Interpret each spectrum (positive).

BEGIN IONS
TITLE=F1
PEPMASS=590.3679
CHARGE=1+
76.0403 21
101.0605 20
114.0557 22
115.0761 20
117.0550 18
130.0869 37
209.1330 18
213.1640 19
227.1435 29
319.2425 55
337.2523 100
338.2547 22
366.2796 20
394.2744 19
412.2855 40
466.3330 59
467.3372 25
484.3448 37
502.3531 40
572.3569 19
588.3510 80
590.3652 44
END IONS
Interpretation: Ion formula C33H52NO8+; adduct and structure open. Class: Steroids and steroid derivatives. Retention 10.2 min.

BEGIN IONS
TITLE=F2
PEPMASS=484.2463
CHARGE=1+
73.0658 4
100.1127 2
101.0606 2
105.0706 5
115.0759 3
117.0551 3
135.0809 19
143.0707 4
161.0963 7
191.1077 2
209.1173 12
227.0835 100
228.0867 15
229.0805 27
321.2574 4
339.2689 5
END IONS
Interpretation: C25H39ClNO6+; most likely C25H35ClO6 as [M+NH4]+. No structure assigned. Retention 10.2 min.
Ranked candidates for C25H35ClO6 [M+NH4]+: CC(C)(c1ccc(OCC(O)CCl)cc1)c1ccc(OCC(O)COCCCCO)cc1: 26%; COCC(C)OCC(O)COc1ccc(C(C)(C)c2ccc(OCC(O)CCl)cc2)cc1 (in silico): 13%; none of these: 61%

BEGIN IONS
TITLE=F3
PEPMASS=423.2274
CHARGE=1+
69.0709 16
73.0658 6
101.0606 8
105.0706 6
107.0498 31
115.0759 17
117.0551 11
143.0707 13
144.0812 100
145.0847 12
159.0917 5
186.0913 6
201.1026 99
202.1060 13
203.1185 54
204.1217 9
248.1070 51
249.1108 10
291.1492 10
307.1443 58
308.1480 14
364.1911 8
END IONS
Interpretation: C25H31N2O4+; most likely C25H30N2O4 as [M+H]+. No structure assigned. Retention 10.2 min.

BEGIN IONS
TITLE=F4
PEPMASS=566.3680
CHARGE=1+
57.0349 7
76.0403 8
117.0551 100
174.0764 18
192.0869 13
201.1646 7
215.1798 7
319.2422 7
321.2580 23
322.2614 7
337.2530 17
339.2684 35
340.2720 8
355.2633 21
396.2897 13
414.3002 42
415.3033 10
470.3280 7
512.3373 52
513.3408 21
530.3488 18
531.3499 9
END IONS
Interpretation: C31H52NO8+; most likely C31H51NO8 as [M+H]+. No structure assigned. Retention 10.2 min.

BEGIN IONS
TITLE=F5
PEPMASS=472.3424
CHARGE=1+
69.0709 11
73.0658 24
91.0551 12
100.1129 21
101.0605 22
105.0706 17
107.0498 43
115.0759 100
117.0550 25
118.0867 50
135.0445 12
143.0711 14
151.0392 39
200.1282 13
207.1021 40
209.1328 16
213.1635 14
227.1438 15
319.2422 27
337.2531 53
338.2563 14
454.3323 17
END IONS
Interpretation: Tentative composition C29H46NO4+. Retention 10.0 min.

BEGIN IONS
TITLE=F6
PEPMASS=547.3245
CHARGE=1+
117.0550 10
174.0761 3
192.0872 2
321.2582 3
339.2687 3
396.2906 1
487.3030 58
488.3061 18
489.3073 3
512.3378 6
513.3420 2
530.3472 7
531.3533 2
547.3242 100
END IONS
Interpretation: C29H48NaO8+; most likely C29H48O8 as [M+Na]+. No structure assigned. Retention 10.1 min.

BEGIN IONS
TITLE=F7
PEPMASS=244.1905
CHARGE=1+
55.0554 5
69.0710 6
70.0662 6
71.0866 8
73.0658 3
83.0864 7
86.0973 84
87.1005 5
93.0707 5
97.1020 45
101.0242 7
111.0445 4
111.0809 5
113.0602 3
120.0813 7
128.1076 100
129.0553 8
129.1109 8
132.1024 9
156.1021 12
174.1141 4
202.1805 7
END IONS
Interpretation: C13H26NO3+; most likely C13H25NO3 as [M+H]+. No structure assigned. Retention 10.3 min.

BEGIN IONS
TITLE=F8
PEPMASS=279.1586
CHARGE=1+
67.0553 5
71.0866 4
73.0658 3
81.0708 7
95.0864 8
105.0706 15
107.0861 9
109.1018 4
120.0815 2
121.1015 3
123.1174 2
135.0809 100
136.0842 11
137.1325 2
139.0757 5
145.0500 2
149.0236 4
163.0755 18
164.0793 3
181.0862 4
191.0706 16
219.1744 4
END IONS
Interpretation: C16H23O4+; most likely C16H22O4 as [M+H]+. No structure assigned. Retention 10.2 min.

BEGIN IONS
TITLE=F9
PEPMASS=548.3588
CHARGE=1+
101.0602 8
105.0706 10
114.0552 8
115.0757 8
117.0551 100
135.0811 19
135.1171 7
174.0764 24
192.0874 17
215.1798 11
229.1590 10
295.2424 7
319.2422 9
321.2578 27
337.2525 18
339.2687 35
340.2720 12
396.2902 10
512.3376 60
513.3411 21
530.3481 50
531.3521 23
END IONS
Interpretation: Tentative composition C31H50NO7+. This ion alone may not settle the call. Retention 10.0 min.

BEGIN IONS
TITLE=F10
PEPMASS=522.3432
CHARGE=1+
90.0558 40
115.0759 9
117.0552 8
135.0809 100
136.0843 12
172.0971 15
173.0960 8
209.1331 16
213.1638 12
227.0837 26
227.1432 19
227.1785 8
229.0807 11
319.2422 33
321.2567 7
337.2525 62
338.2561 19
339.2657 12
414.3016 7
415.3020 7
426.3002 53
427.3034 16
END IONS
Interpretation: C29H48NO7+; most likely C29H47NO7 as [M+H]+. No structure assigned. Retention 9.9 min.

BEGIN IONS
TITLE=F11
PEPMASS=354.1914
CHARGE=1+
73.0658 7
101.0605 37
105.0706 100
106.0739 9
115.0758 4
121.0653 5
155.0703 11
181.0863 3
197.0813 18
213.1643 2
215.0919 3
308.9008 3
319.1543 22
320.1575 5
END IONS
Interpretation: C18H28NO6+; most likely C18H24O6 as [M+NH4]+. No structure assigned. Retention 10.0 min.

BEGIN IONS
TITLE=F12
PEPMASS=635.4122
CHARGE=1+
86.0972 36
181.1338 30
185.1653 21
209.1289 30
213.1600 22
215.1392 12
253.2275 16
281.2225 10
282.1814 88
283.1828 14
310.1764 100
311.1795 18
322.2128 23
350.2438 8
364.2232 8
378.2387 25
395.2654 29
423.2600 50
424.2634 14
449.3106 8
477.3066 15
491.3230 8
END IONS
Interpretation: C32H55N6O7+; most likely C32H54N6O7 as [M+H]+. No structure assigned. Retention 10.2 min.

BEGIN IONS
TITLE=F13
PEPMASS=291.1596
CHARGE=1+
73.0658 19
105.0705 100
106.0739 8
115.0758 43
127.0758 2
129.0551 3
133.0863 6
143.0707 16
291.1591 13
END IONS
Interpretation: Ion formula C17H23O4+; adduct and structure open. Retention 9.9 min.

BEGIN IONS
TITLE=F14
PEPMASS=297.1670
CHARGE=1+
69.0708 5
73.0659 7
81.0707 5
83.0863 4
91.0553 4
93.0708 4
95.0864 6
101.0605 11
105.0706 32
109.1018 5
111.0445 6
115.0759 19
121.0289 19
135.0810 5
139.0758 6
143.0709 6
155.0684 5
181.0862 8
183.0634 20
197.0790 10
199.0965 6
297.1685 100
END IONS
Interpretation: C14H26NaO5+; most likely C14H26O5 as [M+Na]+. No structure assigned. This ion alone may not settle the call. Retention 9.8 min.

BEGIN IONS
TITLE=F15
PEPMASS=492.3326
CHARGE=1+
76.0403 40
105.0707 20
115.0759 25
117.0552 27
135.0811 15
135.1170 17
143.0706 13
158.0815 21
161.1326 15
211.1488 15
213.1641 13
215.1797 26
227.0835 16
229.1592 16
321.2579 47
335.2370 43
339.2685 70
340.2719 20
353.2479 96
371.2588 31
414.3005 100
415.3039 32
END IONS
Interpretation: C28H46NO6+; most likely C28H45NO6 as [M+H]+. No structure assigned. Retention 10.0 min.

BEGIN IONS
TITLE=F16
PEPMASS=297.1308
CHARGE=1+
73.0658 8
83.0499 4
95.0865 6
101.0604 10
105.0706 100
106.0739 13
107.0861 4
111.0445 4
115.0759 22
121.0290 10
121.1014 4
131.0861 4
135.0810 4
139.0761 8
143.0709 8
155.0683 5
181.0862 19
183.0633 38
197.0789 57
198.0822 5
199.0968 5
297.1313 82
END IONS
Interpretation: C13H22NaO6+; most likely C13H22O6 as [M+Na]+. No structure assigned. Retention 9.8 min.

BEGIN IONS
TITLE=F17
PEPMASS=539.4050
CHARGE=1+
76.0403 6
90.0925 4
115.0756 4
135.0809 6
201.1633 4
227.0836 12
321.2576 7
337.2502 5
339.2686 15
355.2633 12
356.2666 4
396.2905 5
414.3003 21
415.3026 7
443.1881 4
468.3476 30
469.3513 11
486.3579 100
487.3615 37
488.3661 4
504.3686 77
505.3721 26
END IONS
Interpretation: C30H55N2O6+; most likely C30H51NO6 as [M+NH4]+. No structure assigned. Retention 10.2 min.

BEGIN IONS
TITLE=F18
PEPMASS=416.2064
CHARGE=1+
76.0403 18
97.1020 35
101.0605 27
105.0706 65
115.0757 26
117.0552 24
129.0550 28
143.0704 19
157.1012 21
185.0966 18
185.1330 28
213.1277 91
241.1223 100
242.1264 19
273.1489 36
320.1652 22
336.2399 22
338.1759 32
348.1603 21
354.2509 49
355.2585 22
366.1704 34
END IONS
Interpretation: C23H30NO6+; most likely C23H29NO6 as [M+H]+. No structure assigned. Retention 10.2 min.

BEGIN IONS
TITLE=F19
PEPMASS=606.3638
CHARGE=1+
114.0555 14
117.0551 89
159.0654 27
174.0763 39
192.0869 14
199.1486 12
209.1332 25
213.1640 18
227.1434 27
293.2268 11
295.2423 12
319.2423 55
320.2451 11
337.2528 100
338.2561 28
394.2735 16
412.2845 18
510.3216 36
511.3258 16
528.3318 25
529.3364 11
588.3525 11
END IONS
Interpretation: Ion formula C33H52NO9+; adduct and structure open. Class: Steroids and steroid derivatives. Retention 9.8 min.

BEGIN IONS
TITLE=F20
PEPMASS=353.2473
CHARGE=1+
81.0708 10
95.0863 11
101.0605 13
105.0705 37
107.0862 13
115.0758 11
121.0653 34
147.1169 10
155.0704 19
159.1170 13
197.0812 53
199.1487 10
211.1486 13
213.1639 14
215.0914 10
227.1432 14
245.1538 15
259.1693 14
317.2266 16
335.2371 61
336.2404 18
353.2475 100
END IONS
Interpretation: Ion formula C24H33O2+; adduct and structure open. Retention 10.2 min.

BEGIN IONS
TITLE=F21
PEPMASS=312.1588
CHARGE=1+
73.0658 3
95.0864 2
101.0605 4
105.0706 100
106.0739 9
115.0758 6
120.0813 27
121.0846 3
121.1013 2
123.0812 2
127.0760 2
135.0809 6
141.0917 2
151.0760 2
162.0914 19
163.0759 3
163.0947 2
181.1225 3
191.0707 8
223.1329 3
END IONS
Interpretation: C19H22NO3+; most likely C19H21NO3 as [M+H]+. No structure assigned. Retention 10.2 min.
Ranked candidates for C19H21NO3 [M+H]+: CC(=O)NC(Cc1ccccc1)C(=O)OCCc1ccccc1 (in silico): 14%; none of these: 86%

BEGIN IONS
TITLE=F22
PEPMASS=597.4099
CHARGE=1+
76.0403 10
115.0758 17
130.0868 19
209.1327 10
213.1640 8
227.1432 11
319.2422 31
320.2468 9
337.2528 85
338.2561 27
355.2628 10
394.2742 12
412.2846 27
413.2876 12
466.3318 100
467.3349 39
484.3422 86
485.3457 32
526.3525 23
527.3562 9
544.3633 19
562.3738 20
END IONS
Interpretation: C32H57N2O8+; most likely C32H53NO8 as [M+NH4]+. No structure assigned. Class: Steroids and steroid derivatives. Retention 10.2 min.

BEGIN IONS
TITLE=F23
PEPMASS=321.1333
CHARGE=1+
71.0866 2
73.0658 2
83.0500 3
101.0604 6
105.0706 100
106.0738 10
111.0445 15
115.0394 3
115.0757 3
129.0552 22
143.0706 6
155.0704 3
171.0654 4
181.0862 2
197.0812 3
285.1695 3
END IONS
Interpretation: C17H21O6+; most likely C17H20O6 as [M+H]+. No structure assigned. Retention 10.1 min.

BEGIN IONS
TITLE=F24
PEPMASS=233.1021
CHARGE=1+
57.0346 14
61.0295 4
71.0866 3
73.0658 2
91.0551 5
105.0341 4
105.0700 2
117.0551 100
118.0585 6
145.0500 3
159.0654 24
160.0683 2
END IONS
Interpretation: Ion formula C10H17O6+; adduct and structure open. Retention 9.9 min.

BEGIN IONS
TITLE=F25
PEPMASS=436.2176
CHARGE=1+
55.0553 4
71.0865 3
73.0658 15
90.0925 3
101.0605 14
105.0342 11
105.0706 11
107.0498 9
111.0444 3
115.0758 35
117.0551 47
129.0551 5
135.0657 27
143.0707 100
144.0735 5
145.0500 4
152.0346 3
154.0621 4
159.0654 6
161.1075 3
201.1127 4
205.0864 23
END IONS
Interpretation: C19H34NO10+; most likely C19H30O10 as [M+NH4]+. No structure assigned. Retention 9.8 min.

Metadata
Source: Fusarium fujikuroi
Acquired on: Q Exactive
Material: culture extract
Medium: high-nitrogen ICI medium (60 mM NH4NO3)
Treatment: unconditioned medium control
Study: Fusarium
Keywords: Co-Culture 10% ICI 100% ICI
Accession: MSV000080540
